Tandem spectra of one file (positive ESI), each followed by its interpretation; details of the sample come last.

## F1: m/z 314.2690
279.232,100 (C18H31O2+ (loss of H2O + NH3))
81.070,45 (C6H9+)
95.086,44 (C7H11+)
109.101,29 (C8H13+)
261.222,27 (C18H29O+ (loss of 2 H2O + NH3))
67.055,23 (C5H7+)
123.117,22 (C9H15+)
69.070,21 (C5H9+)
280.235,21
71.086,20 (C5H11+)
121.102,19 (C9H13+)
124.112,16
99.080,14 (C6H11O+)
83.086,14 (C6H11+)
107.086,12 (C8H11+)
91.054,12 (C7H7+)
135.117,11 (C10H15+)
93.070,10 (C7H9+)
170.118,10 (C9H16NO2+)
243.210,10 (C18H27+ (loss of H9NO3))
97.101,10 (C7H13+)
62.060,9
Identity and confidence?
Composition C18H36NO3+; not identified further. Eluted at 5.8 min.

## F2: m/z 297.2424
279.232,100 (C18H31O2+ (loss of H2O))
95.086,78 (C7H11+)
81.070,70 (C6H9+)
71.086,53 (C5H11+)
67.055,52 (C5H7+)
99.080,48 (C6H11O+)
109.101,41 (C8H13+)
147.117,39 (C11H15+)
261.222,36 (C18H29O+ (loss of 2 H2O))
135.117,31 (C10H15+)
280.235,27
83.086,25 (C6H11+)
69.070,25 (C5H9+)
97.101,24 (C7H13+)
93.070,24 (C7H9+)
121.101,24 (C9H13+)
107.086,23 (C8H11+)
123.117,21 (C9H15+)
243.211,19 (C18H27+ (loss of 3 H2O))
137.133,18 (C10H17+)
149.133,15 (C11H17+)
113.096,14 (C7H13O+)
Identity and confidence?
Composition C18H33O3+; not identified further. Eluted at 4.8 min.

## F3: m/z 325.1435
179.086,100 (C14H11+)
207.117,33 (C16H15+)
205.065,22 (C15H9O+)
180.089,16
251.107,10 (C17H15O2+ (loss of C3H6O2))
208.120,6
165.070,5 (C13H9+)
206.068,4
223.076,4
178.078,4
95.086,3
299.890,2
233.060,2
81.070,2
251.071,2
303.920,2
Best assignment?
Likely formula C20H20O4 ([M+H]+, ion C20H21O4+). Eluted at 5.5 min.
Candidates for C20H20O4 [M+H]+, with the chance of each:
- ethyl 9-(2-ethoxy-2-oxoethyl)fluorene-9-carboxylate, CCOC(=O)CC1(C(=O)OCC)c2ccccc2-c2ccccc21 (30%)
- CCOC(=O)C1(C(=O)OCC)Cc2ccccc2-c2ccccc21 (in silico) (8%)
- diethyl 2-(9H-fluoren-9-yl)propanedioate, CCOC(=O)C(C(=O)OCC)C1c2ccccc2-c2ccccc21 (7%)
- something else (55%)

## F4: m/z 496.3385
184.074,100 (C5H15NO4P+)
104.107,93 (C5H14NO+)
333.240,67
124.039,24 (C6H6NO2+)
165.091,23 (C10H13O2+)
86.096,14 (C5H12N+)
159.118,13 (C12H15+)
142.974,12 (CH4O6P+)
330.937,12
81.070,12 (C6H9+)
90.977,12
380.052,11
222.822,10
110.898,10
107.969,10
119.150,10
58.041,9
Identity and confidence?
lysophosphatidylcholine; LPC 16:0; C24H50NO7P; [M+H]+. Eluted at 5.3 min.

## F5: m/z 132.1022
86.097,100 (C5H12N+ (loss of CH2O2))
62.929,11
121.966,11
88.004,9
87.100,7
89.002,5
69.070,4 (C5H9+ (loss of CH5NO2))
123.965,3
103.956,3
132.102,3 (C6H14NO2+ precursor)
64.928,3
97.010,2
115.964,2
What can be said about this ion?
Likely formula C6H13NO2 ([M+H]+, ion C6H14NO2+). Class: Carboxylic acids and derivatives. Eluted at 5.1 min.
Candidates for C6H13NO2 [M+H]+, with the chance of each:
- Leucine, CC(C)CC(N)C(=O)O (40%)
- Isoleucine, CCC(C)C(N)C(=O)O (13%)
- something else (47%)

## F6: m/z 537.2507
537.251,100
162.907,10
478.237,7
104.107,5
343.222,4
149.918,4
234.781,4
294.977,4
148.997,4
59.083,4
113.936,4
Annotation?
Not annotated. Eluted at 6.1 min.

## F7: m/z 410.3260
357.279,100 (C24H37O2+ (loss of 2 H2O + NH3))
358.282,28
339.268,14 (C24H35O+ (loss of H9NO3))
215.180,10 (C16H23+)
81.070,8 (C6H9+)
135.117,8 (C10H15+)
149.133,7 (C11H17+)
221.154,7 (C14H21O2+)
247.169,6
195.138,6 (C12H19O2+)
175.148,6 (C13H19+)
95.086,6 (C7H11+)
321.258,6 (C24H33+ (loss of H11NO4))
147.117,6 (C11H15+)
161.133,6 (C12H17+)
121.101,6 (C9H13+)
243.211,5
229.195,5
275.201,5
189.164,5 (C14H21+)
109.101,4 (C8H13+)
107.086,4 (C8H11+)
Identity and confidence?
[M+NH4]+ of Deoxycholic acid (C24H40O4); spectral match. C1(O)CCC2(C)C(CCC3C2CC(O)C2(C)C(C(C)CCC(=O)O)CCC32)C1 The spectrum does not separate it from ChenoDeoxyCholic acid (CC(CCC(=O)O)C1CCC2C3C(O)CC4CC(O)CCC4(C)C3CCC12C). Class: Lipids and lipid-like molecules > Steroids and steroid derivatives. Eluted at 5.0 min.

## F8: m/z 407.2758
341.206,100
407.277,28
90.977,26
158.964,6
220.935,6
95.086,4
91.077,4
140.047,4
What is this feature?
No annotation. Eluted at 5.8 min.

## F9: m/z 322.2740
62.060,100 (C2H8NO+)
281.259,66
95.086,30 (C7H11+)
57.070,20 (C4H9+)
83.086,20 (C6H11+)
109.101,19 (C8H13+)
123.118,18 (C9H15+)
69.070,15 (C5H9+)
81.070,15 (C6H9+)
97.101,15 (C7H13+)
71.086,13 (C5H11+)
93.070,13 (C7H9+)
282.263,12
67.055,11 (C5H7+)
55.055,10 (C4H7+)
89.060,10
135.117,10 (C10H15+)
107.086,9 (C8H11+)
119.086,9 (C9H11+)
251.310,8
91.930,8
178.919,8
Best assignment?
N-acylethanolamine; NAE 18:3; C20H35NO2; [M+H]+. Eluted at 5.6 min.

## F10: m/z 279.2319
81.070,100 (C6H9+)
95.086,95 (C7H11+)
67.055,75 (C5H7+)
109.101,36 (C8H13+)
279.232,25 (C18H31O2+ precursor)
123.117,23 (C9H15+)
137.133,18 (C10H17+)
173.133,12
93.070,10 (C7H9+)
121.101,9 (C9H13+)
107.086,8 (C8H11+)
69.070,8 (C5H9+)
96.089,7
135.117,7 (C10H15+)
159.117,7
131.086,6 (C10H11+)
83.086,6 (C6H11+)
79.054,6 (C6H7+)
149.133,6 (C11H17+)
147.117,6 (C11H15+)
187.149,6
90.977,6
Best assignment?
Composition C18H31O2+; not identified further. Class: Fatty Acyls. Eluted at 5.4 min.

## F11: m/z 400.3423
85.029,100 (C4H5O2+)
400.342,38 (C23H46NO4+ precursor)
312.253,18 (C18H34NO3+ (loss of C5H12O))
60.081,11 (C3H10N+)
147.077,11
90.055,10 (C3H8NO2+)
237.222,7 (C16H29O+)
100.076,6 (C5H10NO+)
341.269,6 (C20H37O4+ (loss of C3H9N))
95.086,5 (C7H11+)
284.259,5 (C17H34NO2+)
86.032,4
101.071,3
144.102,3
266.249,3
83.086,3
97.101,3
81.070,3
135.117,3
121.102,3
69.070,3
71.086,3
What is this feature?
Level 3: CAR 16:0 | C23H45NO4 | [M+H]+. Eluted at 5.4 min.

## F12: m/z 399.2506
199.073,100 (C6H16O5P+)
57.070,75 (C4H9+)
299.162,39 (C12H28O6P+)
83.086,38 (C6H11+)
101.096,36 (C6H13O+)
55.055,34 (C4H7+)
143.011,22 (C2H8O5P+)
98.984,16 (H4O4P+)
343.223,16
300.165,8
399.250,7 (C18H40O7P+ precursor)
59.050,7 (C3H7O+)
109.101,6 (C8H13+)
125.000,6 (C2H6O4P+)
264.269,5
200.077,5
85.028,5 (C4H5O2+)
91.892,5
225.089,5 (C8H18O5P+)
271.154,5
58.074,3
223.030,3
Identity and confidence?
C18H39O7P, seen as [M+H]+; assigned to Tri(butoxyethyl)phosphate, CCCCOCCOP(=O)(OCCOCCCC)OCCOCCCC. Class: Organic phosphoric acids and derivatives. Eluted at 5.6 min.
Candidates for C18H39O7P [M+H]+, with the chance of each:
- Tri(butoxyethyl)phosphate, CCCCOCCOP(=O)(OCCOCCCC)OCCOCCCC (95%)
- something else (5%)

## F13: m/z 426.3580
85.029,100 (C4H5O2+)
426.357,32 (C25H48NO4+ precursor)
60.081,15 (C3H10N+)
145.134,13
86.096,9 (C5H12N+)
166.054,8
165.091,7 (C10H13O2+)
364.286,6 (C22H38NO3+ (loss of C3H10O))
128.107,5 (C7H14NO+)
69.070,5 (C5H9+)
81.070,4 (C6H9+)
109.101,4
57.070,3
95.086,3
151.076,3
144.102,3
135.117,3
83.086,3
74.024,3
67.055,3
97.101,2
121.101,2
Which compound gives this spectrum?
Fragments are those of a acylcarnitine. Mass fits CAR 18:1, C25H47NO4, as [M+H]+. Eluted at 5.5 min.

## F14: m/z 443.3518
165.091,100 (C10H13O2+)
95.086,22 (C7H11+)
81.070,22 (C6H9+)
69.070,20 (C5H9+)
109.101,18 (C8H13+)
377.161,16
205.123,15 (C13H17O2+)
83.086,10 (C6H11+)
123.117,10 (C9H15+)
166.094,9
149.097,9 (C10H13O+)
191.107,9 (C12H15O2+)
90.977,8
231.138,7 (C15H19O2+)
203.107,7 (C13H15O2+)
57.070,7 (C4H9+)
151.076,7 (C9H11O2+)
219.138,7 (C14H19O2+)
135.117,6 (C10H15+)
111.117,6 (C8H15+)
315.191,6
89.060,5
What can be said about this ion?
Composition C29H47O3+; not identified further. Eluted at 5.5 min.

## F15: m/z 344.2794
76.040,100 (C2H6NO2+)
326.269,20 (C19H36NO3+ (loss of H2O))
95.086,12 (C7H11+)
97.101,11 (C7H13+)
81.070,10 (C6H9+)
121.101,10 (C9H13+)
69.070,10 (C5H9+)
135.117,9 (C10H15+)
83.086,8 (C6H11+)
109.101,6 (C8H13+)
151.076,6 (C9H11O2+)
111.117,5 (C8H15+)
149.133,5 (C11H17+)
327.273,5
107.086,5 (C8H11+)
93.070,5 (C7H9+)
55.055,4 (C4H7+)
57.070,4 (C4H9+)
123.117,4 (C9H15+)
67.055,4 (C5H7+)
233.226,4 (C17H29+)
251.237,4 (C17H31O+ (loss of C2H7NO3))
Best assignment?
Composition C19H38NO4+; not identified further. Class: Carboxylic acids and derivatives. Eluted at 5.8 min.

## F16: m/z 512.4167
89.060,100 (C4H9O2+)
133.086,63 (C6H13O3+)
327.201,29 (C14H31O8+)
177.112,13 (C8H17O4+)
328.204,5
134.089,3
198.975,3
90.063,3
239.149,2
87.044,2
What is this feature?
Likely formula C26H54O8 ([M+NH4]+, ion C26H58NO8+). Class: Organooxygen compounds. Eluted at 5.9 min.
Candidates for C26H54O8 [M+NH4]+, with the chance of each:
- Dodecylheptaglycol, CCCCCCCCCCCCOCCOCCOCCOCCOCCOCCOCCO (30%)
- CCCCCCCCCCC(C)OCCOCCOCCOCCOCCOCCOCCO (in silico) (5%)
- something else (65%)

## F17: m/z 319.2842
89.060,100
151.097,62 (C6H15O4+)
184.889,26
133.086,17
113.060,8
107.070,8 (C4H11O3+)
90.977,7
57.070,5 (C4H9+)
71.086,5 (C5H11+)
67.055,4
152.100,4
69.070,4
180.183,4
286.787,4
260.709,4
156.007,3
95.085,3
87.044,3
90.063,3
162.834,3
53.938,3
What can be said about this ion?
Tentative: Triethylene Glycol Monododecyl Ether (C18H38O4, [M+H]+), C(CC)CCCCCCCCCOCCOCCOCCO, or a close isomer. Chain, branch and double-bond positions are not determined. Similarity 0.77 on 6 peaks. Eluted at 6.0 min.

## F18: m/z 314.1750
314.175,100 (C19H24NO3+ precursor)
131.049,97 (C9H7O+)
112.076,77 (C6H10NO+)
161.060,72 (C10H9O2+)
86.097,53 (C5H12N+)
228.074,38
170.068,17
187.076,17 (C12H11O2+)
201.091,16 (C13H13O2+)
69.070,15 (C5H9+)
227.070,15 (C14H11O3+ (loss of C5H13N))
138.092,13 (C8H12NO+)
113.079,13
135.044,12 (C8H7O2+)
84.081,12 (C5H10N+)
132.053,11
103.054,10 (C8H7+)
169.065,10 (C12H9O+)
162.063,9
200.079,8
198.064,8
142.073,8
Best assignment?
Composition C19H24NO3+; not identified further. Class: Benzodioxoles. Eluted at 5.0 min.

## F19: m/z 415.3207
119.086,100 (C9H11+)
415.320,45 (C27H43O3+ precursor)
109.101,20 (C8H13+)
81.070,19 (C6H9+)
90.977,19
95.086,15 (C7H11+)
161.133,13 (C12H17+)
107.086,13 (C8H11+)
379.299,13 (C27H39O+ (loss of 2 H2O))
85.065,13 (C5H9O+)
97.065,12 (C6H9O+)
397.310,12 (C27H41O2+ (loss of H2O))
133.101,11 (C10H13+)
145.061,11
175.112,11 (C12H15O+)
121.101,10 (C9H13+)
135.117,10 (C10H15+)
149.133,10 (C11H17+)
173.097,10 (C12H13O+)
380.302,9
161.096,8 (C11H13O+)
109.065,8 (C7H9O+)
What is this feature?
Composition C27H43O3+; not identified further. Eluted at 5.3 min.

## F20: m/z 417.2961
145.061,100 (C5H9N2O3+)
106.050,61 (C3H8NO3+)
312.253,25 (C18H34NO3+)
237.221,17 (C16H29O+)
399.286,14 (C21H39N2O5+ (loss of H2O))
116.034,14 (C4H6NO3+)
266.248,12 (C17H32NO+)
60.045,12 (C2H6NO+)
284.258,10 (C17H34NO2+)
163.071,6 (C5H11N2O4+)
83.086,6 (C6H11+)
97.101,6 (C7H13+)
381.275,6 (C21H37N2O4+ (loss of 2 H2O))
121.101,6 (C9H13+)
146.065,6
400.288,6
69.070,5 (C5H9+)
57.070,5 (C4H9+)
90.977,5
187.072,4 (C7H11N2O4+)
135.117,4
313.256,4
What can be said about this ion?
Likely formula C21H40N2O6 ([M+H]+, ion C21H41N2O6+). Class: Carboxylic acids and derivatives. Eluted at 5.1 min.
Candidates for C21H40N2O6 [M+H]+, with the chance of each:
- CCCCCCCCCCCCCC(O)CC(=O)NCC(=O)NC(CO)C(=O)O (in silico) (15%)
- CC(C)CCCCCCCCCCC(O)CC(=O)NCC(=O)NC(CO)C(=O)O (in silico) (6%)
- something else (79%)

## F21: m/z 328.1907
131.049,100 (C9H7O+)
161.060,67 (C10H9O2+)
328.191,33 (C20H26NO3+ precursor)
264.873,30
167.131,20
57.070,18 (C4H9+)
90.977,14
81.070,14 (C6H9+)
220.936,13
95.086,12 (C7H11+)
135.045,12 (C8H7O2+)
103.055,12 (C8H7+)
91.892,11
109.102,10 (C8H13+)
107.086,10 (C8H11+)
98.984,9
208.883,8
229.123,8 (C15H17O2+ (loss of C5H9NO))
236.878,8
121.101,7 (C9H13+)
310.310,7
69.070,7 (C5H9+)
What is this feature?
Composition C20H26NO3+; not identified further. Class: Benzodioxoles. Eluted at 5.2 min.

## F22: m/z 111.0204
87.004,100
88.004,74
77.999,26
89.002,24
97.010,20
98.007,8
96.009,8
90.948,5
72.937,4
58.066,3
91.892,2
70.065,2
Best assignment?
No annotation. Eluted at 6.0 min.

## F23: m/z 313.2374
295.227,100 (C18H31O3+ (loss of H2O))
277.216,57 (C18H29O2+ (loss of 2 H2O))
69.070,42 (C5H9+)
90.977,34
95.086,32 (C7H11+)
112.076,30
83.086,29 (C6H11+)
81.070,28 (C6H9+)
248.901,28
97.101,23 (C7H13+)
228.074,20
227.070,18
121.101,18 (C9H13+)
135.117,18 (C10H15+)
169.065,18
149.060,17 (C9H9O2+)
93.070,17 (C7H9+)
84.960,15
296.230,14
109.101,14 (C8H13+)
71.086,14 (C5H11+)
163.148,13 (C12H19+)
Which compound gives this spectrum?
Likely formula C18H32O4 ([M+H]+, ion C18H33O4+). Eluted at 5.1 min.

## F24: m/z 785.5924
357.279,100 (C24H37O2+)
358.282,24
339.268,15 (C24H35O+)
135.117,7 (C10H15+)
215.179,7 (C16H23+)
321.258,6 (C24H33+)
175.148,5 (C13H19+)
221.154,5 (C14H21O2+)
81.070,5 (C6H9+)
195.138,5 (C12H19O2+)
243.211,5 (C18H27+)
147.117,4 (C11H15+)
161.133,4 (C12H17+)
189.164,4 (C14H21+)
95.086,4 (C7H11+)
149.133,4 (C11H17+)
247.169,4 (C16H23O2+)
229.195,4
121.101,4
340.272,4
181.122,3
107.086,3
What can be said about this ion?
Composition C48H81O8+; not identified further. Class: Steroids and steroid derivatives. Eluted at 5.0 min.
Candidates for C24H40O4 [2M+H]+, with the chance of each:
- Deoxycholic acid, CC(CCC(=O)O)C1CCC2C3CCC4CC(O)CCC4(C)C3CC(O)C12C (30%)
- ChenoDeoxyCholic acid, CC(CCC(=O)O)C1CCC2C3C(O)CC4CC(O)CCC4(C)C3CCC12C (13%)
- Hyodeoxycholic acid, CC(CCC(=O)O)C1CCC2C3CC(O)C4CC(O)CCC4(C)C3CCC12C (5%)
- CC(CCC(=O)O)C1CCC2C3CCC4CC(O)CCC4(C)C3C(O)CC12C (4%)
- 1beta,3alpha-Dihydroxy-5beta-cholan-24-oic Acid, CC(CCC(=O)O)C1CCC2C3CCC4CC(O)CC(O)C4(C)C3CCC12C (3%)
- something else (45%)

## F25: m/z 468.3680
397.310,100 (C27H41O2+ (loss of H9NO3))
415.321,29 (C27H43O3+ (loss of 2 H2O + NH3))
398.314,29
213.164,11 (C16H21+)
145.101,11 (C11H13+)
416.324,10
159.117,10 (C12H15+)
447.242,7
227.179,7 (C17H23+)
133.101,7 (C10H13+)
241.195,6 (C18H25+)
107.086,6 (C8H11+)
147.117,6 (C11H15+)
255.211,6 (C19H27+)
429.232,6
173.133,5 (C13H17+)
81.070,5 (C6H9+)
97.101,5 (C7H13+)
287.201,5
109.101,5 (C8H13+)
161.133,5 (C12H17+)
95.086,5 (C7H11+)
What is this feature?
Putatively trihydroxycholestanoic acid (C27H46O5, [M+NH4]+): CC(CCCC(C)C1CCC2C3C(O)CC4CC(O)CCC4(C)C3CC(O)C12C)C(=O)O. Compound class: Lipids and lipid-like molecules > Steroids and steroid derivatives. Eluted at 5.0 min.

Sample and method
Source: Homo sapiens
Mass spectrometer: Q Exactive
Preparation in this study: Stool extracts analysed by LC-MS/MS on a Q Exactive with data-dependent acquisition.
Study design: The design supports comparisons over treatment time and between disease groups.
Material: feces
Time: week 1
Clinical group: inflammatory bowel disease
Data set: Untargeted Metabolomics Samples UCSD
Accession: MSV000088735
